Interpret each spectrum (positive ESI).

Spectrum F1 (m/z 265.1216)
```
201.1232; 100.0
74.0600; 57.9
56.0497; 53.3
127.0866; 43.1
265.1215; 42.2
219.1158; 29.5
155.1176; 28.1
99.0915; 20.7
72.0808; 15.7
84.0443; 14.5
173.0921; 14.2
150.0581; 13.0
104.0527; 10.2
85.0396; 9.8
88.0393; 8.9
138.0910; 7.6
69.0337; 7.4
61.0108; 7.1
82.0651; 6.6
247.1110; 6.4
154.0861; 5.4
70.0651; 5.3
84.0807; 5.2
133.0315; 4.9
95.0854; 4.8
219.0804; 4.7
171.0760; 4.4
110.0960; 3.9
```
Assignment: Ion C10H21N2O4S+, likely [M+H]+ of C10H20N2O4S; structure open. Confidence 0.99. tR 1.1 min.
Possible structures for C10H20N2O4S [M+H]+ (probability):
CC(C)C(NC(=O)C(N)CCS(C)=O)C(=O)O (in silico) 0.08
CC(C)C(N)C(=O)NC(CC[S+](C)[O-])C(=O)O 0.03
not listed 0.89
Peaks:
265.1215 = C10H21N2O4S+ precursor
247.1110 = C10H19N2O3S+ loss of H2O
219.1158 = C9H19N2O2S+ loss of CH2O2
219.0804 = C8H15N2O3S+ loss of C2H6O
201.1232 = C9H17N2O3+ loss of CH4OS
173.0921 = C7H13N2O3+ loss of C3H8OS
171.0760 = C7H11N2O3+ loss of C3H10OS
155.1176 = C8H15N2O+ loss of C2H6O3S
154.0861 = C8H12NO2+ loss of C2H9NO2S
150.0581 = C5H12NO2S+ loss of C5H9NO2
138.0910 = C8H12NO+ loss of C2H9NO3S
133.0315 = C5H9O2S+ loss of C5H12N2O2
127.0866 = C6H11N2O+ loss of C4H10O3S
104.0527 = C4H10NS+ loss of C6H11NO4
99.0915 = C5H11N2+ loss of C5H10O4S
95.0854 = C7H11+ loss of C3H10N2O4S
88.0393 = C3H6NO2+ loss of C7H15NO2S
85.0396 = C3H5N2O+ loss of C7H16O3S
84.0807 = C5H10N+ loss of C5H11NO4S
84.0443 = C4H6NO+ loss of C6H15NO3S
82.0651 = C5H8N+ loss of C5H13NO4S
74.0600 = C3H8NO+ loss of C7H13NO3S
72.0808 = C4H10N+ loss of C6H11NO4S
70.0651 = C4H8N+ loss of C6H13NO4S
69.0337 = C4H5O+ loss of C6H16N2O3S
61.0108 = C2H5S+
56.0497 = C3H6N+

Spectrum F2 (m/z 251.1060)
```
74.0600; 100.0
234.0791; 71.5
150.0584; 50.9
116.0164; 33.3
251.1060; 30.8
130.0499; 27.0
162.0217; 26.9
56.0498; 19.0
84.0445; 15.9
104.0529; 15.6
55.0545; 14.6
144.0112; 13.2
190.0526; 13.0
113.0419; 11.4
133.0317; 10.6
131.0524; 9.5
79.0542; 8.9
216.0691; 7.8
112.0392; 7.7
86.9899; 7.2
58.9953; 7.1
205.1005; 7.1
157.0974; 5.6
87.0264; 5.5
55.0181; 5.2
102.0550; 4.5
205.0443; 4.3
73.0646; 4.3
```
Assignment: Ion C9H19N2O4S+, likely [M+H]+ of C9H18N2O4S; structure open. Confidence 0.99. tR 1.1 min.
Possible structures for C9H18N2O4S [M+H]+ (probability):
Thr-Met, CSCCC(NC(=O)C(N)C(C)O)C(=O)O 0.31
not listed 0.69
Peaks:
251.1060 = C9H19N2O4S+ precursor
234.0791 = C9H16NO4S+ loss of NH3
216.0691 = C9H14NO3S+ loss of H2O + NH3
205.1005 = C8H17N2O2S+ loss of CH2O2
190.0526 = C7H12NO3S+ loss of C2H7NO
162.0217 = C5H8NO3S+ loss of C4H11NO
157.0974 = C7H13N2O2+ loss of C2H6O2S
150.0584 = C5H12NO2S+ loss of C4H7NO2
133.0317 = C5H9O2S+ loss of C4H10N2O2
130.0499 = C5H8NO3+ loss of C4H11NOS
116.0164 = C4H6NOS+ loss of C5H13NO3
113.0419 = C6H9S+ loss of C3H10N2O4
112.0392 = C5H6NO2+ loss of C4H13NO2S
104.0529 = C4H10NS+ loss of C5H9NO4
102.0550 = C4H8NO2+ loss of C5H11NO2S
87.0264 = C4H7S+ loss of C5H12N2O4
86.9899 = C3H3OS+ loss of C6H16N2O3
84.0445 = C4H6NO+ loss of C5H13NO3S
79.0542 = C6H7+ loss of C3H12N2O4S
74.0600 = C3H8NO+ loss of C6H11NO3S
73.0646 = C4H9O+ loss of C5H10N2O3S
58.9953 = C2H3S+ loss of C7H16N2O4
56.0498 = C3H6N+ loss of C6H13NO4S
55.0545 = C4H7+ loss of C5H12N2O4S
55.0181 = C3H3O+ loss of C6H16N2O3S

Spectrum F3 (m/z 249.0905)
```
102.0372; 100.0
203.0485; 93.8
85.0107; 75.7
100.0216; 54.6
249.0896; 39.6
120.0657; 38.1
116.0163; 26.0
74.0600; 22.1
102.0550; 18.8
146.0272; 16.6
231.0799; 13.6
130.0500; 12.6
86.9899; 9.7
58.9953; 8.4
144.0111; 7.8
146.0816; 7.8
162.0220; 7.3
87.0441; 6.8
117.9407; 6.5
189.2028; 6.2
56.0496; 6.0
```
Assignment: Ion C9H17N2O4S+, likely [M+H]+ of C9H16N2O4S; structure open. Likely class: Carboxylic acids and derivatives. Confidence 0.98. tR 1.2 min.
Possible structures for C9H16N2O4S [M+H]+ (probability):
CC1NC(C(=O)NC(C(=O)O)C(C)O)CS1 (in silico) 0.17
not listed 0.83
Peaks:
249.0896 = C9H17N2O4S+ precursor
231.0799 = C9H15N2O3S+ loss of H2O
203.0485 = C7H11N2O3S+ loss of C2H6O
162.0220 = C5H8NO3S+ loss of C4H9NO
146.0816 = C6H12NO3+ loss of C3H5NOS
146.0272 = C5H8NO2S+ loss of C4H9NO2
144.0111 = C5H6NO2S+ loss of C4H11NO2
130.0500 = C5H8NO3+ loss of C4H9NOS
120.0657 = C4H10NO3+ loss of C5H7NOS
116.0163 = C4H6NOS+ loss of C5H11NO3
102.0550 = C4H8NO2+ loss of C5H9NO2S
102.0372 = C4H8NS+ loss of C5H9NO4
100.0216 = C4H6NS+ loss of C5H11NO4
87.0441 = C4H7O2+ loss of C5H10N2O2S
86.9899 = C3H3OS+ loss of C6H14N2O3
85.0107 = C4H5S+ loss of C5H12N2O4
74.0600 = C3H8NO+ loss of C6H9NO3S
58.9953 = C2H3S+ loss of C7H14N2O4
56.0496 = C3H6N+ loss of C6H11NO4S

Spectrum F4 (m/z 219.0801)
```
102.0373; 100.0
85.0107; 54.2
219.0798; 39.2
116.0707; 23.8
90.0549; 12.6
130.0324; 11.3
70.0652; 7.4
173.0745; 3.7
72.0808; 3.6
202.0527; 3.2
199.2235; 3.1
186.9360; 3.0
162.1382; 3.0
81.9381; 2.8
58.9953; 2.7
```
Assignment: The ion is C8H15N2O3S+. Confidence 0.99. tR 1.2 min.
Peaks:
219.0798 = C8H15N2O3S+ precursor
130.0324 = C5H8NOS+ loss of C3H7NO2
116.0707 = C5H10NO2+ loss of C3H5NOS
102.0373 = C4H8NS+ loss of C4H7NO3
90.0549 = C3H8NO2+ loss of C5H7NOS
85.0107 = C4H5S+ loss of C4H10N2O3
70.0652 = C4H8N+ loss of C4H7NO3S

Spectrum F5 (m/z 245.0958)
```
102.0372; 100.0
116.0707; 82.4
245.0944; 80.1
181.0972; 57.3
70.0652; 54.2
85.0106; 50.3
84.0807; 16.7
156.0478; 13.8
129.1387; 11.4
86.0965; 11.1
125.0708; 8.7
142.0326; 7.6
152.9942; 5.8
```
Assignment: Ion C10H17N2O3S+, likely [M+H]+ of C10H16N2O3S; structure open. Confidence 0.98. tR 1.4 min.
Possible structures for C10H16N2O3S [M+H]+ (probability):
CC1NC(C(=O)N2CCCC2C(=O)O)CS1 (in silico) 0.12
C=CSCC(N)C(=O)N1CCCC1C(=O)O (in silico) 0.03
not listed 0.85
Peaks:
245.0944 = C10H17N2O3S+ precursor
181.0972 = C9H13N2O2+ loss of CH4OS
156.0478 = C7H10NOS+ loss of C3H7NO2
142.0326 = C6H8NOS+ loss of C4H9NO2
129.1387 = C7H17N2+ loss of C3O3S
125.0708 = C6H9N2O+ loss of C4H8O2S
116.0707 = C5H10NO2+ loss of C5H7NOS
102.0372 = C4H8NS+ loss of C6H9NO3
86.0965 = C5H12N+ loss of C5H5NO3S
85.0106 = C4H5S+ loss of C6H12N2O3
84.0807 = C5H10N+ loss of C5H7NO3S
70.0652 = C4H8N+ loss of C6H9NO3S

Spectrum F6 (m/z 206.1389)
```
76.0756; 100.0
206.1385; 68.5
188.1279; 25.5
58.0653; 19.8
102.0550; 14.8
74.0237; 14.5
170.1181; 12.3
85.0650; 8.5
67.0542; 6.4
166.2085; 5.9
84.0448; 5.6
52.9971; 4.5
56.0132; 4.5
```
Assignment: Neutral formula C9H19NO4 ([M+H]+); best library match Dexpanthenol, SMILES CC(C)(CO)C(O)C(=O)NCCCO. A positional isomer or stereoisomer could give the same spectrum. tR 2.4 min.
Peaks:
206.1385 = C9H20NO4+ precursor
188.1279 = C9H18NO3+ loss of H2O
170.1181 = C9H16NO2+ loss of 2 H2O
102.0550 = C4H8NO2+ (*C(=O)NCCCO)
85.0650 = C5H9O+ loss of C4H11NO3
84.0448 = C4H6NO+ loss of C5H14O3
76.0756 = C3H10NO+ loss of C6H10O3
74.0237 = C2H4NO2+ loss of C7H16O2
67.0542 = C5H7+ loss of C4H13NO4
58.0653 = C3H8N+ loss of C6H12O4
56.0132 = C2H2NO+ loss of C7H18O3

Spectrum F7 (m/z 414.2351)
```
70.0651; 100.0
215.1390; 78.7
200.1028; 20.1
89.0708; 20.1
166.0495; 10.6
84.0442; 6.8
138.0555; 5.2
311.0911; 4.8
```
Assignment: Ion C18H32N5O6+, likely [M+H]+ of C18H31N5O6; structure open. Confidence 0.99. tR 2.6 min.
Possible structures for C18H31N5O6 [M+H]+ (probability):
CC(N)C(=O)NC(CCC(N)=O)C(=O)N1CCCC1C(=O)NC(C(=O)O)C(C)C (in silico) 0.19
not listed 0.81
Peaks:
215.1390 = C10H19N2O3+ loss of C8H13N3O3
200.1028 = C8H14N3O3+
166.0495 = C8H8NO3+
138.0555 = C7H8NO2+
89.0708 = C3H9N2O+
84.0442 = C4H6NO+
70.0651 = C4H8N+

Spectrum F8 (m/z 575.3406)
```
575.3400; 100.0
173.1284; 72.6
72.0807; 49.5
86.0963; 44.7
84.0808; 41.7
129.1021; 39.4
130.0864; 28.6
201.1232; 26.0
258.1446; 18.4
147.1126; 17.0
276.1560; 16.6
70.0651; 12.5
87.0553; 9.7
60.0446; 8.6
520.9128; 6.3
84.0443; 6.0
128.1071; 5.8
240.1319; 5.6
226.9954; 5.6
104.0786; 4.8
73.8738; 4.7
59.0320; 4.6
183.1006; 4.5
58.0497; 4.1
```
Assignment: Ion C25H47N6O9+, likely [M+H]+ of C25H46N6O9; structure open. Likely class: Carboxylic acids and derivatives. Confidence 0.95. tR 2.8 min.
Peaks:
575.3400 = C25H47N6O9+ precursor
276.1560 = C11H22N3O5+
258.1446 = C11H20N3O4+
201.1232 = C9H17N2O3+
173.1284 = C8H17N2O2+
147.1126 = C6H15N2O2+
130.0864 = C6H12NO2+
129.1021 = C6H13N2O+
128.1071 = C7H14NO+
87.0553 = C3H7N2O+
86.0963 = C5H12N+
84.0808 = C5H10N+
84.0443 = C4H6NO+
72.0807 = C4H10N+
70.0651 = C4H8N+
60.0446 = C2H6NO+

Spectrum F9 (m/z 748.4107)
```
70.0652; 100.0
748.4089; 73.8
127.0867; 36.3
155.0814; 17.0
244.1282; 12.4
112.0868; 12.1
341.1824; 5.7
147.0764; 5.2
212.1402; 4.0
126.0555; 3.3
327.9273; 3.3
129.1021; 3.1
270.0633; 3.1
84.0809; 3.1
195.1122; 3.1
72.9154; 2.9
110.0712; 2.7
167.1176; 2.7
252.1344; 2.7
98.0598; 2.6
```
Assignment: The ion is C33H54N11O9+. Likely class: Polypeptides. Confidence 0.94. tR 3.1 min.
Peaks:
748.4089 = C33H54N11O9+ precursor
244.1282 = C8H16N6O3+•
212.1402 = C10H18N3O2+
155.0814 = C7H11N2O2+
147.0764 = C5H11N2O3+
127.0867 = C6H11N2O+
112.0868 = C5H10N3+
70.0652 = C4H8N+

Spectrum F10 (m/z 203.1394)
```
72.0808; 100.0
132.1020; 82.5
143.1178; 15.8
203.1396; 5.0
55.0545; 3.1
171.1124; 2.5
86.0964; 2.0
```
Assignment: The ion is C9H19N2O3+. Likely class: Carboxylic acids and derivatives. Confidence 1.00. tR 3.1 min.
Peaks:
203.1396 = C9H19N2O3+ precursor
143.1178 = C7H15N2O+ loss of C2H4O2
132.1020 = C6H14NO2+ loss of C3H5NO
72.0808 = C4H10N+ loss of C5H9NO3

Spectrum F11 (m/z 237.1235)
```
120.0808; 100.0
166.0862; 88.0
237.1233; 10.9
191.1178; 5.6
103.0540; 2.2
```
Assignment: Ion C12H17N2O3+, likely [M+H]+ of C12H16N2O3; structure open. Likely class: Carboxylic acids and derivatives. Confidence 1.00. tR 3.1 min.
Possible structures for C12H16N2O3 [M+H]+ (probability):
Ala-phe, CC(N)C(=O)NC(Cc1ccccc1)C(=O)O 0.31
not listed 0.69
Peaks:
237.1233 = C12H17N2O3+ precursor
191.1178 = C11H15N2O+ loss of CH2O2
166.0862 = C9H12NO2+ loss of C3H5NO
120.0808 = C8H10N+ loss of C4H7NO3

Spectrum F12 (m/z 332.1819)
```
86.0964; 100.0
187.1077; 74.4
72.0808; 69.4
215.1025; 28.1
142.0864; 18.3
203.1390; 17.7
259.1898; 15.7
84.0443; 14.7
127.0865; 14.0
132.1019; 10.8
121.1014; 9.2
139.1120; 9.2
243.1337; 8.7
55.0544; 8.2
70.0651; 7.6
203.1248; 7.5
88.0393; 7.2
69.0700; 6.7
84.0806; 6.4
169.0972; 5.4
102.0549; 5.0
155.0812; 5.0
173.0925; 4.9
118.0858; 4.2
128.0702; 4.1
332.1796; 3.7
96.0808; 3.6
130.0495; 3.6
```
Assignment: Ion C14H26N3O6+, likely [M+H]+ of C14H25N3O6; structure open. Confidence 0.97. tR 3.2 min.
Peaks:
332.1796 = C14H26N3O6+ precursor
243.1337 = C11H19N2O4+ loss of C3H7NO2
215.1025 = C9H15N2O4+ loss of C5H11NO2
203.1390 = C9H19N2O3+ loss of C5H7NO3
187.1077 = C8H15N2O3+ loss of C6H11NO3
173.0925 = C7H13N2O3+ loss of C7H13NO3
169.0972 = C8H13N2O2+ loss of C6H13NO4
155.0812 = C7H11N2O2+ loss of C7H15NO4
142.0864 = C7H12NO2+ loss of C7H14N2O4
139.1120 = C9H15O+ loss of C5H11N3O5
132.1019 = C6H14NO2+
128.0702 = C6H10NO2+
127.0865 = C6H11N2O+
121.1014 = C9H13+
118.0858 = C5H12NO2+
102.0549 = C4H8NO2+
88.0393 = C3H6NO2+
86.0964 = C5H12N+
84.0806 = C5H10N+
84.0443 = C4H6NO+
72.0808 = C4H10N+
70.0651 = C4H8N+
69.0700 = C5H9+
55.0544 = C4H7+

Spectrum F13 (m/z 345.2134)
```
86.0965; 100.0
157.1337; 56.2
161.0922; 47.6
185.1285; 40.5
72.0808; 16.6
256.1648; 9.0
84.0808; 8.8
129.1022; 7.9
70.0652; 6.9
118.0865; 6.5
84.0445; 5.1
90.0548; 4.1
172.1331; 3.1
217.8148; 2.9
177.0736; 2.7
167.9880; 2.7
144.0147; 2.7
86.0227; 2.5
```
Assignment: Ion C15H29N4O5+, likely [M+H]+ of C15H28N4O5; structure open. Likely class: Polypeptides. Confidence 1.00. tR 3.2 min.
Possible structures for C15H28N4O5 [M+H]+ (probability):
CC(C)CC(N)C(=O)NC(C)C(=O)NC(C)C(=O)NC(C)C(=O)O 0.09
CCC(C)C(NC(=O)C(C)N)C(=O)NC(C)C(=O)NC(C)C(=O)O (in silico) 0.06
CC(C)CC(NC(=O)C(C)N)C(=O)NC(C)C(=O)NC(C)C(=O)O (in silico) 0.06
not listed 0.79
Peaks:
256.1648 = C12H22N3O3+ loss of C3H7NO2
185.1285 = C9H17N2O2+ loss of C6H12N2O3
161.0922 = C6H13N2O3+ loss of C9H16N2O2
157.1337 = C8H17N2O+ loss of C7H12N2O4
129.1022 = C6H13N2O+
118.0865 = C5H12NO2+
90.0548 = C3H8NO2+
86.0965 = C5H12N+
84.0808 = C5H10N+
84.0445 = C4H6NO+
72.0808 = C4H10N+
70.0652 = C4H8N+

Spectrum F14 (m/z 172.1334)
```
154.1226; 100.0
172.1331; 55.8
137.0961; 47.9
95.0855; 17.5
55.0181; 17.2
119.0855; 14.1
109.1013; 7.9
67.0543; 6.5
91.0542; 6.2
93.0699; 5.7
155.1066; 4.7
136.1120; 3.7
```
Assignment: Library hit: gabapentin; C9H17NO2; [M+H]+; NCC1(CC(=O)O)CCCCC1. tR 3.2 min.
Peaks:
172.1331 = C9H18NO2+ precursor
155.1066 = C9H15O2+ loss of NH3
154.1226 = C9H16NO+ loss of H2O
137.0961 = C9H13O+ loss of H2O + NH3
136.1120 = C9H14N+ loss of 2 H2O
119.0855 = C9H11+ loss of 2 H2O + NH3
109.1013 = C8H13+ loss of CH5NO2
95.0855 = C7H11+ loss of C2H7NO2
93.0699 = C7H9+ loss of C2H9NO2
91.0542 = C7H7+ loss of C2H11NO2
67.0543 = C5H7+ loss of C4H11NO2
55.0181 = C3H3O+ loss of C6H15NO

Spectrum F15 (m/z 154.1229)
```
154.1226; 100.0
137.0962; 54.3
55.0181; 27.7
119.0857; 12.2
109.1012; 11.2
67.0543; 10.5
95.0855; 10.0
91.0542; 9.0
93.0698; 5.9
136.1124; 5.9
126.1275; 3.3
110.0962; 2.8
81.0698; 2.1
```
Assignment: The ion is C9H16NO+. May be an in-source fragment. Confidence 1.00. Possibly an in-source product of F14. tR 3.2 min.
Peaks:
154.1226 = C9H16NO+ precursor
137.0962 = C9H13O+ loss of NH3
136.1124 = C9H14N+ loss of H2O
126.1275 = C8H16N+ loss of CO
119.0857 = C9H11+ loss of H2O + NH3
110.0962 = C7H12N+ loss of C2H4O
109.1012 = C8H13+ loss of CH3NO
95.0855 = C7H11+ loss of C2H5NO
93.0698 = C7H9+ loss of C2H7NO
91.0542 = C7H7+ loss of C2H9NO
67.0543 = C5H7+ loss of C4H9NO
55.0181 = C3H3O+ loss of C6H13N

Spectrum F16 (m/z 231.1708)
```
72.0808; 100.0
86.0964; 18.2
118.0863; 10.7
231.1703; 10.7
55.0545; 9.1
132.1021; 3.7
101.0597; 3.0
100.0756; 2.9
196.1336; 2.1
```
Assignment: Ion C11H23N2O3+, likely [M+H]+ of C11H22N2O3; structure open. Confidence 1.00. tR 3.4 min.
Possible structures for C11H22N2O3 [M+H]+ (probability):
Valylleucine, CC(C)CC(NC(=O)C(N)C(C)C)C(=O)O 0.08
ValylIsoleucine, CCC(C)C(NC(=O)C(N)C(C)C)C(=O)O 0.05
not listed 0.87
Peaks:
231.1703 = C11H23N2O3+ precursor
118.0863 = C5H12NO2+ loss of C6H11NO
86.0964 = C5H12N+ loss of C6H11NO3
72.0808 = C4H10N+ loss of C7H13NO3
55.0545 = C4H7+ loss of C7H16N2O3

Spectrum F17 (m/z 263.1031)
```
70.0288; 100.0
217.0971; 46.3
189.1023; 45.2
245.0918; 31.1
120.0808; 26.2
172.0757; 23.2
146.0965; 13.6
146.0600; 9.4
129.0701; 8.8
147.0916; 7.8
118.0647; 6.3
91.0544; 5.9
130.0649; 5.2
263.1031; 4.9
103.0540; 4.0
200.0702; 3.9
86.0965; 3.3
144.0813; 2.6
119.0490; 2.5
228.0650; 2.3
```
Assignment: Ion C13H15N2O4+, likely [M+H]+ of C13H14N2O4; structure open. Likely class: Carboxylic acids and derivatives. Confidence 0.97. tR 3.4 min.
Possible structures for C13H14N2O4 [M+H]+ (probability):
O=C(O)CC1NC(=O)C(Cc2ccccc2)NC1=O 0.24
2-(3-amino-2,5-dioxopyrrolidin-1-yl)-3-phenylpropanoic acid, NC1CC(=O)N(C(Cc2ccccc2)C(=O)O)C1=O 0.04
6-amino-3-benzyl-1,4-oxazocane-2,5,8-trione, NC1CC(=O)OC(=O)C(Cc2ccccc2)NC1=O 0.04
5-benzyl-1-methyl-3,6-dioxopiperazine-2-carboxylic acid, CN1C(=O)C(Cc2ccccc2)NC(=O)C1C(=O)O 0.04
not listed 0.64
Peaks:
263.1031 = C13H15N2O4+ precursor
245.0918 = C13H13N2O3+ loss of H2O
217.0971 = C12H13N2O2+ loss of CH2O2
189.1023 = C11H13N2O+ loss of C2H2O3
172.0757 = C11H10NO+ loss of C2H5NO3
147.0916 = C9H11N2+ loss of C4H4O4
146.0965 = C10H12N+ loss of C3H3NO4
146.0600 = C9H8NO+ loss of C4H7NO3
130.0649 = C9H8N+ loss of C4H7NO4
129.0701 = C10H9+ loss of C3H6N2O4
120.0808 = C8H10N+ loss of C5H5NO4
118.0647 = C8H8N+ loss of C5H7NO4
103.0540 = C8H7+ loss of C5H8N2O4
91.0544 = C7H7+ loss of C6H8N2O4
70.0288 = C3H4NO+ loss of C10H11NO3

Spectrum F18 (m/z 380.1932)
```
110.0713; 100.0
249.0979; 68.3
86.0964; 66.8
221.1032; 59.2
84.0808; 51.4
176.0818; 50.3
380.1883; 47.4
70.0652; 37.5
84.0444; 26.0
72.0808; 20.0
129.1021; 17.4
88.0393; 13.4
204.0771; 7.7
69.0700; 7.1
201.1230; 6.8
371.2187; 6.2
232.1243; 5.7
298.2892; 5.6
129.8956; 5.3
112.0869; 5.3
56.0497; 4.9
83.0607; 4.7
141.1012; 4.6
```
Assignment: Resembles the [M+H]+ spectrum of Pglu-his-pro (O=C1CCC(C(=O)NC(Cc2cnc[nH]2)C(=O)N2CCCC2C(=O)O)N1, m/z 364.1615); the precursor differs by +CH4. Formula C17H25N5O5, [M+H]+. The scaffold is a hypothesis. tR 3.4 min.
Peaks:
249.0979 = C11H13N4O3+ loss of C6H13NO2
221.1032 = C10H13N4O2+ loss of C7H13NO3
204.0771 = C10H10N3O2+ loss of C7H16N2O3
176.0818 = C9H10N3O+
110.0713 = C5H8N3+
86.0964 = C5H12N+
84.0808 = C5H10N+
84.0444 = C4H6NO+
83.0607 = C4H7N2+
72.0808 = C4H10N+
70.0652 = C4H8N+
56.0497 = C3H6N+

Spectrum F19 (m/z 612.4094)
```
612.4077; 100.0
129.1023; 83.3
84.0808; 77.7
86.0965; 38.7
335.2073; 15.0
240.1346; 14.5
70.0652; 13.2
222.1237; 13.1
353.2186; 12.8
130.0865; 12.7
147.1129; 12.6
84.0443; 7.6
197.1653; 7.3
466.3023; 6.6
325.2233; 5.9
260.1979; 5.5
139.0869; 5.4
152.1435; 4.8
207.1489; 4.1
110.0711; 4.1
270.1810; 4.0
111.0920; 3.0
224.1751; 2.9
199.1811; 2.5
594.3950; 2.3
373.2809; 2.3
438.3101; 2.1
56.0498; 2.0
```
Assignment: Ion C29H54N7O7+, likely [M+H]+ of C29H53N7O7; structure open. Confidence 0.94. tR 3.5 min.
Peaks:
612.4077 = C29H54N7O7+ precursor
466.3023 = C23H40N5O5+ loss of C6H14N2O2
353.2186 = C17H29N4O4+
270.1810 = C13H24N3O3+
240.1346 = C11H18N3O3+
222.1237 = C11H16N3O2+
207.1489 = C12H19N2O+
197.1653 = C11H21N2O+
152.1435 = C10H18N+
147.1129 = C6H15N2O2+
139.0869 = C7H11N2O+
130.0865 = C6H12NO2+
129.1023 = C6H13N2O+
110.0711 = C5H8N3+
86.0965 = C5H12N+
84.0808 = C5H10N+
84.0443 = C4H6NO+
70.0652 = C4H8N+

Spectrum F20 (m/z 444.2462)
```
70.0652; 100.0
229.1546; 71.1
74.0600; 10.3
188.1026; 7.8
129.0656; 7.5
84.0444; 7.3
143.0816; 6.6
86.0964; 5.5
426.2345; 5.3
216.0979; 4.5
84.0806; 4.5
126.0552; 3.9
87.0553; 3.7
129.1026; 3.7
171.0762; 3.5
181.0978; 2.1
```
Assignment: Ion C19H34N5O7+, likely [M+H]+ of C19H33N5O7; structure open. Confidence 1.00. tR 3.5 min.
Peaks:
426.2345 = C19H32N5O6+ loss of H2O
229.1546 = C11H21N2O3+
216.0979 = C8H14N3O4+
188.1026 = C7H14N3O3+
143.0816 = C6H11N2O2+
129.0656 = C5H9N2O2+
86.0964 = C5H12N+
84.0806 = C5H10N+
84.0444 = C4H6NO+
74.0600 = C3H8NO+
70.0652 = C4H8N+

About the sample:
Species: Homo sapiens
MS platform: Q Exactive
Clinical group: cystic fibrosis
Treatment: after Trikafta
Dataset: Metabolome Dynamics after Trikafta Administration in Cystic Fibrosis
